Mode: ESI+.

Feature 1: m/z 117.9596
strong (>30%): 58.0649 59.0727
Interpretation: No annotation. Retention 414 s.

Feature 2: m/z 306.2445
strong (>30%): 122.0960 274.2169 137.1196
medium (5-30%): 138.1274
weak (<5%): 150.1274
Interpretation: Ion formula C19H32NO2+; adduct and structure open. Estimated probability 1.00. Retention 412 s.
Annotated peaks: 150.1274 C10H16N+; 138.1274 C9H16N+; 122.0960 C8H12N+

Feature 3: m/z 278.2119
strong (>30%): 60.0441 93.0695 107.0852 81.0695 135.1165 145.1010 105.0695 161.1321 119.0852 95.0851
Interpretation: Ion formula C17H28NO2+; adduct and structure open. Estimated probability 0.99. Retention 416 s.
Annotated peaks: 161.1321 C12H17+; 145.1010 C11H13+; 135.1165 C10H15+; 119.0852 C9H11+; 107.0852 C8H11+; 105.0695 C8H9+; 95.0851 C7H11+; 93.0695 C7H9+; 81.0695 C6H9+; 60.0441 C2H6NO+

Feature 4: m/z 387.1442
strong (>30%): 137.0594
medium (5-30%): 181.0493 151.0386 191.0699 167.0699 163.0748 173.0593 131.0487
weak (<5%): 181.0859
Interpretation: Ion formula C21H23O7+; adduct and structure open. Estimated probability 1.00. Retention 413 s.
Annotated peaks: 191.0699 C11H11O3+; 181.0859 C10H13O3+; 181.0493 C9H9O4+; 173.0593 C11H9O2+; 167.0699 C9H11O3+; 163.0748 C10H11O2+; 151.0386 C8H7O3+; 137.0594 C8H9O2+; 131.0487 C9H7O+

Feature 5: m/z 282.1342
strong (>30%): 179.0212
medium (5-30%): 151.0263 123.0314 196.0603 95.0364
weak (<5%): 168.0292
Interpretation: Formula only (level 4): C14H19NO5, [M+H]+. Retention 409 s.
Annotated peaks: 196.0603 C9H10NO4+; 179.0212 C8H5NO4+•; 168.0292 C7H6NO4+; 151.0263 C7H5NO3+•; 123.0314 C6H5NO2+•

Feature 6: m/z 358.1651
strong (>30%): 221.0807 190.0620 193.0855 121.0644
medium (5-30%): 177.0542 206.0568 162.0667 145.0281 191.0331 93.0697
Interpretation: Ion formula C20H24NO5+; adduct and structure open. Estimated probability 1.00. Retention 410 s.
Annotated peaks: 221.0807 C12H13O4+; 206.0568 C11H10O4+•; 193.0855 C11H13O3+; 191.0331 C10H7O4+; 190.0620 C11H10O3+•; 177.0542 C10H9O3+; 162.0667 C10H10O2+•; 145.0281 C9H5O2+; 121.0644 C8H9O+; 93.0697 C7H9+

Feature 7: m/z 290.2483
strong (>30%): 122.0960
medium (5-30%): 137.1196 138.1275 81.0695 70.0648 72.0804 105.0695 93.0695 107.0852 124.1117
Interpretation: Best ion formula, uncertain: C19H32NO+. Estimated probability 0.66. Retention 406 s.
Annotated peaks: 138.1275 C9H16N+; 124.1117 C8H14N+; 122.0960 C8H12N+; 107.0852 C8H11+; 105.0695 C8H9+; 93.0695 C7H9+; 81.0695 C6H9+; 72.0804 C4H10N+; 70.0648 C4H8N+

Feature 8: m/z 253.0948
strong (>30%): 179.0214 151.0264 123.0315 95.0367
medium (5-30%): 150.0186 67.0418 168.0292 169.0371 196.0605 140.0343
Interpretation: No annotation. Retention 411 s.

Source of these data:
Species: Piper nigrum
Study design: Test dataset for a metabolomics workshop on feature-based molecular networking. Extracts of three Piper species were analysed by untargeted LC-MS/MS with blanks and system suitability runs.
Preparation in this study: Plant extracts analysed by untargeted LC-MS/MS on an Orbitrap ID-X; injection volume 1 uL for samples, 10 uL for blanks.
Method: Orbitrap ID-X, LC-MS/MS
Project: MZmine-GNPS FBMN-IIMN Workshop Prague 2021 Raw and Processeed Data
